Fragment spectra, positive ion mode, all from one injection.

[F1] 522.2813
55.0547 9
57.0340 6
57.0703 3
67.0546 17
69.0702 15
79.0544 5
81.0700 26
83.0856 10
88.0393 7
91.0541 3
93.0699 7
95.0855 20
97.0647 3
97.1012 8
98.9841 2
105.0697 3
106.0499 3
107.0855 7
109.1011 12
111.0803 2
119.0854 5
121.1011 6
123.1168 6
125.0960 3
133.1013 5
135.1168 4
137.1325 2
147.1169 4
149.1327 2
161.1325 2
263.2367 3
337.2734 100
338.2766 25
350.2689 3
Composition C24H45NO9P+; not identified further. Class: Glycerophospholipids. RT 3.8 min.
Assigned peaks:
  337.2734 C21H37O3+
  133.1013 C10H13+
  123.1168 C9H15+
  119.0854 C9H11+
  109.1011 C8H13+
  107.0855 C8H11+
  97.1012 C7H13+
  95.0855 C7H11+
  93.0699 C7H9+
  88.0393 C3H6NO2+
  83.0856 C6H11+
  81.0700 C6H9+
  79.0544 C6H7+
  69.0702 C5H9+
  67.0546 C5H7+
  57.0340 C3H5O+
  55.0547 C4H7+

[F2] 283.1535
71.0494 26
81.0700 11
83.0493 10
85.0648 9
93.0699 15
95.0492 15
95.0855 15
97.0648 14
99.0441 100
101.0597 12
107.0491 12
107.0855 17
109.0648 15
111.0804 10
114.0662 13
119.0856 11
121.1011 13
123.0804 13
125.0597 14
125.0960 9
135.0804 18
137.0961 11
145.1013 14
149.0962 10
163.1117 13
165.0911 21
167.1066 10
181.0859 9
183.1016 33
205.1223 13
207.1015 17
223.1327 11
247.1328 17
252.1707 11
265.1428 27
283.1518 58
Not annotated. RT 2.2 min.

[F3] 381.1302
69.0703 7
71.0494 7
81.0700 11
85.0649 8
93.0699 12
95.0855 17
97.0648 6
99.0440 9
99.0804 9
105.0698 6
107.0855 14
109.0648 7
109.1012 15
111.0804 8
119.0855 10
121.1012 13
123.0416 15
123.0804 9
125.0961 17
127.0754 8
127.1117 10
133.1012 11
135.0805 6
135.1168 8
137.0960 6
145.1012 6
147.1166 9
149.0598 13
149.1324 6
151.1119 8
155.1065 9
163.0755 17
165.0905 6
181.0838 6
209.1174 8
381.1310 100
Ion C20H22NaO6+, likely [M+Na]+ of C20H22O6; structure open. RT 3.8 min.
Assigned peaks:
  381.1310 C20H22NaO6+ (precursor)
  209.1174 C12H17O3+
  181.0838 C8H14NaO3+
  165.0905 C10H13O2+
  163.0755 C10H11O2+
  155.1065 C9H15O2+
  151.1119 C10H15O+
  149.1324 C11H17+
  149.0598 C9H9O2+
  147.1166 C11H15+
  145.1012 C11H13+
  137.0960 C9H13O+
  135.1168 C10H15+
  135.0805 C9H11O+
  133.1012 C10H13+
  127.1117 C8H15O+
  127.0754 C7H11O2+
  123.0416 C5H8NaO2+
  119.0855 C9H11+
  111.0804 C7H11O+
  109.1012 C8H13+
  109.0648 C7H9O+
  107.0855 C8H11+
  105.0698 C8H9+
  99.0804 C6H11O+
  99.0440 C5H7O2+
  97.0648 C6H9O+
  95.0855 C7H11+
  93.0699 C7H9+
  85.0649 C5H9O+
  81.0700 C6H9+
  71.0494 C4H7O+
  69.0703 C5H9+

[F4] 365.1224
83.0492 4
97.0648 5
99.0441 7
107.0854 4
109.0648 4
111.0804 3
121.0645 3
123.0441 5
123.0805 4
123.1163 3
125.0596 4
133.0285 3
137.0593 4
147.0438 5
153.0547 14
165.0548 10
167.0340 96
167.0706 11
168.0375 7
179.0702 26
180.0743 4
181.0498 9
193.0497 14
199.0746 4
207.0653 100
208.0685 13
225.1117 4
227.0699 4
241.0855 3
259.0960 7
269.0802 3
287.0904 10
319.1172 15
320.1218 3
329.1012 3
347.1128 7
Ion formula probably C18H21O8+. RT 1.8 min.
Assigned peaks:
  347.1128 C18H19O7+ (H2O lost)
  319.1172 C17H19O6+ (CH2O2 lost)
  287.0904 C16H15O5+ (C2H6O3 lost)
  259.0960 C15H15O4+
  227.0699 C14H11O3+
  207.0653 C11H11O4+
  193.0497 C10H9O4+
  181.0498 C9H9O4+
  179.0702 C10H11O3+
  167.0706 C9H11O3+
  167.0340 C8H7O4+
  165.0548 C9H9O3+
  153.0547 C8H9O3+
  147.0438 C9H7O2+
  123.0441 C7H7O2+
  109.0648 C7H9O+
  107.0854 C8H11+
  99.0441 C5H7O2+
  97.0648 C6H9O+

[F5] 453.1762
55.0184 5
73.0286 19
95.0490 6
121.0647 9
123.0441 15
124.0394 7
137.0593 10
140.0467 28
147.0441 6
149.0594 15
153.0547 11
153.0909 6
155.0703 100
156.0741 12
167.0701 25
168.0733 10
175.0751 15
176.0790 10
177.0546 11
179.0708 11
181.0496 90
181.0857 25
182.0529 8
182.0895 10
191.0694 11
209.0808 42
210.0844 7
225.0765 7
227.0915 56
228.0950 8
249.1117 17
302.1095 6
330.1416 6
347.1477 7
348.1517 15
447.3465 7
Composition C22H29O10+; not identified further. RT 2.0 min.
Assigned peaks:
  347.1477 C19H23O6+
  249.1117 C14H17O4+
  227.0915 C11H15O5+
  225.0765 C11H13O5+
  209.0808 C11H13O4+
  191.0694 C11H11O3+
  181.0857 C10H13O3+
  181.0496 C9H9O4+
  179.0708 C10H11O3+
  177.0546 C10H9O3+
  175.0751 C11H11O2+
  167.0701 C9H11O3+
  155.0703 C8H11O3+
  153.0909 C9H13O2+
  153.0547 C8H9O3+
  149.0594 C9H9O2+
  147.0441 C9H7O2+
  140.0467 C7H8O3+•
  137.0593 C8H9O2+
  123.0441 C7H7O2+
  121.0647 C8H9O+
  95.0490 C6H7O+
  73.0286 C3H5O2+
  55.0184 C3H3O+

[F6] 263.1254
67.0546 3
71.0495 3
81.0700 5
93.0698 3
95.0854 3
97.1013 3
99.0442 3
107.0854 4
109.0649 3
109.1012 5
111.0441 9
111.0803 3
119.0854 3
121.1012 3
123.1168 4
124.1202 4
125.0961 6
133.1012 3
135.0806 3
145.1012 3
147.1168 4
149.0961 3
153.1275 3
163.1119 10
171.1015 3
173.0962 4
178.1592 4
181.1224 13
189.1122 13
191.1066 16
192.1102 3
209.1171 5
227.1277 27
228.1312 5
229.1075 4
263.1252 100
Composition C13H20NaO4+; not identified further. Another ion of the same compound would help confirm this. RT 2.4 min.
Assigned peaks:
  263.1252 C13H20NaO4+ (precursor)
  227.1277 C12H19O4+ (CHNa lost)
  209.1171 C12H17O3+ (CH3NaO lost)
  191.1066 C12H15O2+ (CH5NaO2 lost)
  189.1122 C9H17O4+ (C4H3Na lost)
  181.1224 C11H17O2+ (C2H3NaO2 lost)
  173.0962 C12H13O+ (CH7NaO3 lost)
  171.1015 C9H15O3+ (C4H5NaO lost)
  163.1119 C11H15O+
  153.1275 C10H17O+
  149.0961 C10H13O+
  147.1168 C11H15+
  145.1012 C11H13+
  135.0806 C9H11O+
  133.1012 C10H13+
  123.1168 C9H15+
  119.0854 C9H11+
  111.0803 C7H11O+
  111.0441 C6H7O2+
  109.1012 C8H13+
  109.0649 C7H9O+
  107.0854 C8H11+
  99.0442 C5H7O2+
  97.1013 C7H13+
  95.0854 C7H11+
  93.0698 C7H9+
  81.0700 C6H9+
  71.0495 C4H7O+
  67.0546 C5H7+

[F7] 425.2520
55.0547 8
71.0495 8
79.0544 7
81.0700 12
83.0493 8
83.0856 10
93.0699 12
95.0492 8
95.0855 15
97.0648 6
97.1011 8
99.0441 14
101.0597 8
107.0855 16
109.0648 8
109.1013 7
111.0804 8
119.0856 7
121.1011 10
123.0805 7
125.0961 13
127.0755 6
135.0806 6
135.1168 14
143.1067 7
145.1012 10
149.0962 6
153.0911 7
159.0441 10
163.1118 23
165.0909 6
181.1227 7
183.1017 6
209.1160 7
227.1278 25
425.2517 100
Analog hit: 2-[5-[2-[2-[5-(2-oxopropyl)oxolan-2-yl]propanoyloxy]butyl]oxolan-2-yl]propanoic acid | CCC(CC1CCC(C(C)C(=O)O)O1)OC(=O)C(C)C1CCC(CC(C)=O)O1 | [M+H-H2O]+ | delta +44.0262 | +C2H4O. (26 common, 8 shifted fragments) Ion formula C23H37O7+. The formula is firmer than the structure. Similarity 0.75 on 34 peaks. RT 3.2 min.
Assigned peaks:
  425.2517 C23H37O7+ (precursor)
  227.1278 C12H19O4+
  209.1160 C12H17O3+
  183.1017 C10H15O3+
  181.1227 C11H17O2+
  165.0909 C10H13O2+
  163.1118 C11H15O+
  153.0911 C9H13O2+
  149.0962 C10H13O+
  145.1012 C11H13+
  135.1168 C10H15+
  135.0806 C9H11O+
  127.0755 C7H11O2+
  119.0856 C9H11+
  111.0804 C7H11O+
  109.1013 C8H13+
  109.0648 C7H9O+
  107.0855 C8H11+
  101.0597 C5H9O2+
  97.1011 C7H13+
  97.0648 C6H9O+
  95.0855 C7H11+
  95.0492 C6H7O+
  93.0699 C7H9+
  83.0493 C5H7O+
  81.0700 C6H9+
  79.0544 C6H7+
  71.0495 C4H7O+
  55.0547 C4H7+

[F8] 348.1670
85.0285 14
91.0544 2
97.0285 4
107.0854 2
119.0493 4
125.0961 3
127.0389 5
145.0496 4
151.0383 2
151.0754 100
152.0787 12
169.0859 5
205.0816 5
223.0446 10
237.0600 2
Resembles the [M+NH4]+ spectrum of 3-[4-[(2S,3R,4S,5S,6R)-3,4,5-trihydroxy-6-(hydroxymethyl)oxan-2-yl]oxyphenyl]prop-2-enoic acid (O=C(O)C=Cc1ccc(OC2OC(CO)C(O)C(O)C2O)cc1, m/z 344.1340); the precursor differs by +H4. 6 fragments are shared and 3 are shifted. Ion C15H26NO8+, neutral C15H22O8. Reads as four more hydrogens. The link is tentative. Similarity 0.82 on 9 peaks. RT 0.9 min.
Assigned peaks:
  169.0859 C9H13O3+
  151.0754 C9H11O2+
  145.0496 C6H9O4+
  127.0389 C6H7O3+
  119.0493 C8H7O+
  97.0285 C5H5O2+
  85.0285 C4H5O2+

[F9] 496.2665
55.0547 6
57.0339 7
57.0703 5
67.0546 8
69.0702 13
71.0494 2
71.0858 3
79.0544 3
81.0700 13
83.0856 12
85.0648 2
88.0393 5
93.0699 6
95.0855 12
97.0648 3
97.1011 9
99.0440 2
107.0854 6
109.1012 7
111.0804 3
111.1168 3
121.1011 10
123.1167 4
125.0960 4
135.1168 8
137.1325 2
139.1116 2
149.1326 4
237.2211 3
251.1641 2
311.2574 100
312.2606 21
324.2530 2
Composition C22H43NO9P+; not identified further. Class: Glycerophospholipids. RT 3.6 min.
Assigned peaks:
  311.2574 C19H35O3+
  135.1168 C10H15+
  109.1012 C8H13+
  107.0854 C8H11+
  97.1011 C7H13+
  95.0855 C7H11+
  93.0699 C7H9+
  88.0393 C3H6NO2+
  83.0856 C6H11+
  81.0700 C6H9+
  69.0702 C5H9+
  67.0546 C5H7+
  57.0703 C4H9+
  57.0339 C3H5O+
  55.0547 C4H7+

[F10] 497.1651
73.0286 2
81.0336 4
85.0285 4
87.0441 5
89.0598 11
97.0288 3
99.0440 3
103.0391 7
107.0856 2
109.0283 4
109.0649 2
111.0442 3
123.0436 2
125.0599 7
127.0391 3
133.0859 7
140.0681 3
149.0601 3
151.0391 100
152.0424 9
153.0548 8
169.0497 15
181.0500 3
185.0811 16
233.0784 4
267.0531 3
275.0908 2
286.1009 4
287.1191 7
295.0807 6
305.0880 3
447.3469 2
Ion C23H29O12+, likely [M+H]+ of C23H28O12; structure open. RT 2.4 min.
Assigned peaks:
  295.0807 C14H15O7+
  185.0811 C9H13O4+
  169.0497 C8H9O4+
  153.0548 C8H9O3+
  151.0391 C8H7O3+
  133.0859 C6H13O3+
  125.0599 C7H9O2+
  109.0283 C6H5O2+
  103.0391 C4H7O3+
  89.0598 C4H9O2+
  87.0441 C4H7O2+
  81.0336 C5H5O+
Chance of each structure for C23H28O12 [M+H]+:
  COc1cc(C(=O)OCC2OC(Oc3cc(OC)c(OC)c(OC)c3)C(O)C(O)C2O)ccc1O: 0.52
  not listed: 0.48

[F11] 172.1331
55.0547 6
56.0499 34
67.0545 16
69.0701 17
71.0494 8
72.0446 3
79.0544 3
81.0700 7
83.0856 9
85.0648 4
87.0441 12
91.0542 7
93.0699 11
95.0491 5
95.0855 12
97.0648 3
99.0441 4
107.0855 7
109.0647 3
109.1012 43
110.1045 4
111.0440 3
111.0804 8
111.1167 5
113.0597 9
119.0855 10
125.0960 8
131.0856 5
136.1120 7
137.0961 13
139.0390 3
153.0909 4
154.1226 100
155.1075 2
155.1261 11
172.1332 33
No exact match. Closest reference: gamma-Decalactone, CCCCCCC1CCC(=O)O1 ([M+H]+ 171.1380), shifted by +0.9952 (+N -CH). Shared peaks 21, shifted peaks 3. Formula C9H17NO2, [M+H]+. The formula is firmer than the structure. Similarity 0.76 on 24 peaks. RT 1.9 min.
Assigned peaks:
  172.1332 C9H18NO2+ (precursor)
  154.1226 C9H16NO+ (H2O lost)
  136.1120 C9H14N+ (2 H2O lost)
  119.0855 C9H11+ (2 H2O + NH3 lost)
  111.1167 C8H15+ (CH3NO2 lost)
  111.0804 C7H11O+ (C2H7NO lost)
  109.1012 C8H13+ (CH5NO2 lost)
  109.0647 C7H9O+ (C2H9NO lost)
  107.0855 C8H11+ (CH7NO2 lost)
  97.0648 C6H9O+ (C3H9NO lost)
  95.0855 C7H11+ (C2H7NO2 lost)
  95.0491 C6H7O+ (C3H11NO lost)
  93.0699 C7H9+ (C2H9NO2 lost)
  91.0542 C7H7+ (C2H11NO2 lost)
  85.0648 C5H9O+ (C4H9NO lost)
  83.0856 C6H11+ (C3H7NO2 lost)
  81.0700 C6H9+ (C3H9NO2 lost)
  79.0544 C6H7+ (C3H11NO2 lost)
  72.0446 C3H6NO+
  71.0494 C4H7O+
  69.0701 C5H9+
  67.0545 C5H7+
  56.0499 C3H6N+
  55.0547 C4H7+

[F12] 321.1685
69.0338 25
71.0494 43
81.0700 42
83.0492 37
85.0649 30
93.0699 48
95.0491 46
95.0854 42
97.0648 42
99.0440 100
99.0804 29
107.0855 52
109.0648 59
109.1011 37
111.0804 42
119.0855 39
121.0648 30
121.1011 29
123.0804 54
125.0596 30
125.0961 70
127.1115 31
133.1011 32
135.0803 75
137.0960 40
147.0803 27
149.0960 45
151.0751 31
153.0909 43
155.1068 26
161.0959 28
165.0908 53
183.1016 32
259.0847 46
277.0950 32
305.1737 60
Composition C18H25O5+; not identified further. Another ion of the same compound would help confirm this. RT 2.5 min.
Assigned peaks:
  183.1016 C10H15O3+
  165.0908 C10H13O2+
  161.0959 C11H13O+
  155.1068 C9H15O2+
  153.0909 C9H13O2+
  151.0751 C9H11O2+
  149.0960 C10H13O+
  147.0803 C10H11O+
  137.0960 C9H13O+
  135.0803 C9H11O+
  133.1011 C10H13+
  127.1115 C8H15O+
  125.0596 C7H9O2+
  121.0648 C8H9O+
  119.0855 C9H11+
  111.0804 C7H11O+
  109.1011 C8H13+
  109.0648 C7H9O+
  107.0855 C8H11+
  99.0804 C6H11O+
  99.0440 C5H7O2+
  97.0648 C6H9O+
  95.0854 C7H11+
  95.0491 C6H7O+
  93.0699 C7H9+
  85.0649 C5H9O+
  83.0492 C5H7O+
  81.0700 C6H9+
  71.0494 C4H7O+
  69.0338 C4H5O+

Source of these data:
Sample origin: Homo sapiens
MS platform: Q Exactive
Study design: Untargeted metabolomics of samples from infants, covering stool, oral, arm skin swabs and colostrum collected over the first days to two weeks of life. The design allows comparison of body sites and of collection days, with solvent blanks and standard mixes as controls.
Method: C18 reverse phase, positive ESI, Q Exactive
Extract: ethanol-water (9:1)
Time: day 6
Material: oral cavity swab
